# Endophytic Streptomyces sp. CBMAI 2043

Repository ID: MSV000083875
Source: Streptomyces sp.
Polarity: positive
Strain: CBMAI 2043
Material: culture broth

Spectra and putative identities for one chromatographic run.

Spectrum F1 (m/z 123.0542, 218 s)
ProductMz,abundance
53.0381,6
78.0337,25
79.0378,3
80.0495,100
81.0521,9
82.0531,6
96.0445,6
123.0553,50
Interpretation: C6H6N2O, seen as [M+H]+. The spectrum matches Nicotinamide, NC(=O)c1cccnc1 (MSI level 2). Class: Organoheterocyclic compounds > Pyridines and derivatives.

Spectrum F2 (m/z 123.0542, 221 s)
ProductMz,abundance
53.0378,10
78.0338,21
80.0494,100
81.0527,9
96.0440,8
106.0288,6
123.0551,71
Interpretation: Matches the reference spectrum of Nicotinamide. Formula C6H6N2O, ion [M+H]+, structure c1ccncc1C(N)=O. Regioisomers cannot be ruled out by MS2. (Pyridines and derivatives)

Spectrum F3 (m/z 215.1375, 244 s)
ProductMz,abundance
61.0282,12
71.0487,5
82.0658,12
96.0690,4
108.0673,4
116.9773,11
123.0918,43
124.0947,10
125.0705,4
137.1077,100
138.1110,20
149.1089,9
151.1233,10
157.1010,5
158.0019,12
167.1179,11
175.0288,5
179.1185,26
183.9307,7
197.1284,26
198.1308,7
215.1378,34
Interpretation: Peaks explained: 137.1077 C8H13N2+, 123.0918 C7H11N2+. Ion C10H19N2O3+, likely [M+H]+ of C10H18N2O3; structure open.

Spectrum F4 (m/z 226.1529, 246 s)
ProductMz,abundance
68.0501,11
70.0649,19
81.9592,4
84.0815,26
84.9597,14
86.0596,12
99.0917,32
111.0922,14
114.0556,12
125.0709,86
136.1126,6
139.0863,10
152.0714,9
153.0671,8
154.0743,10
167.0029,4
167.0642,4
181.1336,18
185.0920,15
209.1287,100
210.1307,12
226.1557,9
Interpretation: Fragment formulas: 209.1287 C11H17N2O2+, 181.1336 C10H17N2O+, 125.0709 C6H9N2O+, 99.0917 C5H11N2+, 84.0815 C5H10N+, 70.0649 C4H8N+. Ion C11H20N3O2+, likely [M+H]+ of C11H19N3O2; structure open. Likely class: Carboxylic acids and derivatives.
Chance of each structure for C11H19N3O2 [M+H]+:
  NCCCCC1NC(=O)C2CCCN2C1=O, p=0.30
  not listed, p=0.70

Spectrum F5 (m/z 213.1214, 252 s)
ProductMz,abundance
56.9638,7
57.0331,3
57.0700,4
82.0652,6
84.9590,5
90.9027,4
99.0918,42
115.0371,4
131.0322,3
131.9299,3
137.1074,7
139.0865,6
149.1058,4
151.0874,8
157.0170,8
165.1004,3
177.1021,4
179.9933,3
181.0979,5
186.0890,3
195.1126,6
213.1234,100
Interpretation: Assigned ions: 195.1126 C10H15N2O2+, 151.0874 C8H11N2O+, 139.0865 C7H11N2O+, 137.1074 C8H13N2+, 99.0918 C5H11N2+, 82.0652 C5H8N+. Ion C10H17N2O3+, likely [M+H]+ of C10H16N2O3; structure open.

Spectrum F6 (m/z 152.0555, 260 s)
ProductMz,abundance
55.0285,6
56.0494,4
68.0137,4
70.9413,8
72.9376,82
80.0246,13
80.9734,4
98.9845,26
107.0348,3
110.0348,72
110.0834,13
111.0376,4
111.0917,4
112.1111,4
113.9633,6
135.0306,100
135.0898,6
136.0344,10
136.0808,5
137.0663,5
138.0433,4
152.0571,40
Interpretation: Fragment formulas: 135.0306 C5H3N4O+, 110.0348 C4H4N3O+, 80.0246 C3H2N3+, 55.0285 C2H3N2+. The ion is C5H6N5O+.

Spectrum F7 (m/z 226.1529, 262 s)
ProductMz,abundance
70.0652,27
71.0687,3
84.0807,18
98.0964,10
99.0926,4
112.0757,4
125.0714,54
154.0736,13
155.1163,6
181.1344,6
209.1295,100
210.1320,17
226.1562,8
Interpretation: The ion is C11H20N3O2+. Likely class: Carboxylic acids and derivatives.

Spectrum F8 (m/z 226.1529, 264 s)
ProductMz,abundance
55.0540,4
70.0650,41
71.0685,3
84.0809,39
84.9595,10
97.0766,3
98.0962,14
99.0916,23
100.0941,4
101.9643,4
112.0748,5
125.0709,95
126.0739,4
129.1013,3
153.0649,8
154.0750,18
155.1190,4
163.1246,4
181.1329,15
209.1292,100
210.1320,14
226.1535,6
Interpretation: The ion is C11H20N3O2+. Likely class: Carboxylic acids and derivatives.

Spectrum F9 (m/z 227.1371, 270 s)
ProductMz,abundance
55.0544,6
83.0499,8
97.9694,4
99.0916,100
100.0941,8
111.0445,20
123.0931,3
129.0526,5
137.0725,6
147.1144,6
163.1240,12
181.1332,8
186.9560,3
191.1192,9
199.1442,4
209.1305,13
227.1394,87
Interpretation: Assigned ions: 191.1192 C11H15N2O+, 163.1240 C10H15N2+, 111.0445 C6H7O2+, 99.0916 C5H11N2+. The ion is C11H19N2O3+.

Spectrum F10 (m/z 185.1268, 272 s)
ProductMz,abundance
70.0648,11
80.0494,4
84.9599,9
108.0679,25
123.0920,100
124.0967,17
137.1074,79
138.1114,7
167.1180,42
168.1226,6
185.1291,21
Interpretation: The ion is C9H17N2O2+.

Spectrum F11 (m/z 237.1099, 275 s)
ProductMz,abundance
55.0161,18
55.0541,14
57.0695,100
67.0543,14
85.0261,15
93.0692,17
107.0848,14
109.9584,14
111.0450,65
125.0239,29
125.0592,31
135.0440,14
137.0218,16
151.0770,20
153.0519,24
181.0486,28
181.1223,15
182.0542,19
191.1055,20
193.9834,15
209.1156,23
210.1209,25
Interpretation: The ion is C13H17O4+.

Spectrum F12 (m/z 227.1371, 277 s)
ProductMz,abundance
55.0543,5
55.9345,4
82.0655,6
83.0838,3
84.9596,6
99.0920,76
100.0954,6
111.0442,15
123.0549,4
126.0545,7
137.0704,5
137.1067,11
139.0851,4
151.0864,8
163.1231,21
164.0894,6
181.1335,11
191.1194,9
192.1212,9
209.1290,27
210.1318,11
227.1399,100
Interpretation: Fragments: 209.1290 C11H17N2O2+, 163.1231 C10H15N2+, 111.0442 C6H7O2+, 99.0920 C5H11N2+. Ion C11H19N2O3+, likely [M+H]+ of C11H18N2O3; structure open.

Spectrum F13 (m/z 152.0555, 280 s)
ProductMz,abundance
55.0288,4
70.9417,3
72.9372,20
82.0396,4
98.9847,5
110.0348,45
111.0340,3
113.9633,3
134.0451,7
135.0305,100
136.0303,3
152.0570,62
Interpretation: The ion is C5H6N5O+.

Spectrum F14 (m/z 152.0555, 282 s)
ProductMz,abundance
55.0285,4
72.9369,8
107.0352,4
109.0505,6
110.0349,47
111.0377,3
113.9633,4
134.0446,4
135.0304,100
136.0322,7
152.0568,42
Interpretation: Peaks explained: 135.0304 C5H3N4O+, 110.0349 C4H4N3O+. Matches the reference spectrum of guanine. Formula C5H5N5O, ion [M+H]+, structure Nc1nc(=O)c2[nH]cnc2[nH]1. Compound class: Organoheterocyclic compounds / Imidazopyrimidines.

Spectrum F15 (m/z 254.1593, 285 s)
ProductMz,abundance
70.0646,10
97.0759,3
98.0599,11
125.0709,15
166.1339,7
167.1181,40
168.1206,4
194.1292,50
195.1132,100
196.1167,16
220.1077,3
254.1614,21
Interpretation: Main product ions: 195.1132 C10H15N2O2+, 194.1292 C10H16N3O+. The ion is C11H20N5O2+. Likely class: Carboxylic acids and derivatives.

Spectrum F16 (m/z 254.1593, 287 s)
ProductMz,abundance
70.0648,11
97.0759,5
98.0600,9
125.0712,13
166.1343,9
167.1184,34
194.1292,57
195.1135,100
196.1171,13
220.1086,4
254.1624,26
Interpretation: The ion is C11H20N5O2+. Likely class: Carboxylic acids and derivatives.

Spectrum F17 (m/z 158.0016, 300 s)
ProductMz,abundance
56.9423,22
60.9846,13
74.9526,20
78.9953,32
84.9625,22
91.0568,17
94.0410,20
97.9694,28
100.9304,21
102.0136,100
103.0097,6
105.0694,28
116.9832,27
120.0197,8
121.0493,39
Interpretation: Unassigned.

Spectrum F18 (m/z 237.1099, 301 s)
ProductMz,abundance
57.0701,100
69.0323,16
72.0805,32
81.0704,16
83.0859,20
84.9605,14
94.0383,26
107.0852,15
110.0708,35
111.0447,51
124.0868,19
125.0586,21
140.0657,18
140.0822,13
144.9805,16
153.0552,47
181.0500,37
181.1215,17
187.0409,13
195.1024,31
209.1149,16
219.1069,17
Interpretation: The ion is C13H17O4+.
Chance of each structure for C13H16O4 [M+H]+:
  COc1cc2c(cc1OC)C(=O)CC(C)(C)O2, p=0.10
  not listed, p=0.90

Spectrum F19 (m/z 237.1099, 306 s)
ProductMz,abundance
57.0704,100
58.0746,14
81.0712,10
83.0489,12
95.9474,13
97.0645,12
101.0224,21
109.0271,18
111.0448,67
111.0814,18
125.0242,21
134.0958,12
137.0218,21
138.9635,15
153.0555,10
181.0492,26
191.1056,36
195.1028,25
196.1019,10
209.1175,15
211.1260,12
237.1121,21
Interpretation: The ion is C13H17O4+.
Chance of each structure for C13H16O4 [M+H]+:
  COc1cc2c(cc1OC)C(=O)CC(C)(C)O2, p=0.15
  not listed, p=0.85

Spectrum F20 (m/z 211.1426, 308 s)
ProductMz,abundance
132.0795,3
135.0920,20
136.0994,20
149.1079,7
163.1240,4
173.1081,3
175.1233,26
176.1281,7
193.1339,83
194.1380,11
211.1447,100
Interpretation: Fragments: 193.1339 C11H17N2O+, 175.1233 C11H15N2+. Ion C11H19N2O2+, likely [M+H]+ of C11H18N2O2; structure open.

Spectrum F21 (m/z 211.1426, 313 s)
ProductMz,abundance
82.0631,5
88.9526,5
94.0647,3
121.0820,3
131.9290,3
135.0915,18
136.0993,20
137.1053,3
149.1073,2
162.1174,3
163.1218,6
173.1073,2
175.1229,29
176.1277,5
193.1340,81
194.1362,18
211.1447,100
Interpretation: Ion C11H19N2O2+, likely [M+H]+ of C11H18N2O2; structure open.

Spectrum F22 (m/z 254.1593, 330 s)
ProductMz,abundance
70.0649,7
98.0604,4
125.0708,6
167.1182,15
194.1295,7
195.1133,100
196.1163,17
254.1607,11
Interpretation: Main product ions: 195.1133 C10H15N2O2+, 194.1295 C10H16N3O+, 167.1182 C9H15N2O+. The ion is C11H20N5O2+. Likely class: Carboxylic acids and derivatives.

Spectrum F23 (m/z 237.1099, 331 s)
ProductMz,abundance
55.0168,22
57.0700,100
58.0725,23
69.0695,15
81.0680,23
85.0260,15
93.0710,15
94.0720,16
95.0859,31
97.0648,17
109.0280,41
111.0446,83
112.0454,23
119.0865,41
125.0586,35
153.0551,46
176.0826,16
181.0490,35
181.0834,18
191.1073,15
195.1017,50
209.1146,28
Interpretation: The ion is C13H17O4+.

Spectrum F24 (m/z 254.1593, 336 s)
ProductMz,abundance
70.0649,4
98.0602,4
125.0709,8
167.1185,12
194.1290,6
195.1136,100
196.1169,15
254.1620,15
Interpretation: Ion C11H20N5O2+, likely [M+H]+ of C11H19N5O2; structure open. Likely class: Carboxylic acids and derivatives.
Chance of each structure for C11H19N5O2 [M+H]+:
  Verpacamide A, NC(N)=NCCCC1NC(=O)C2CCCN2C1=O, p=0.52
  not listed, p=0.48

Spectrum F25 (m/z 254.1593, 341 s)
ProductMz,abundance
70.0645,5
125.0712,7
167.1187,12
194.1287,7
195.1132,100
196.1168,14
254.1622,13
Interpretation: Ion C11H20N5O2+, likely [M+H]+ of C11H19N5O2; structure open. Likely class: Carboxylic acids and derivatives.
Chance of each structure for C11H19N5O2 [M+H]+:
  Verpacamide A, NC(N)=NCCCC1NC(=O)C2CCCN2C1=O, p=0.52
  not listed, p=0.48
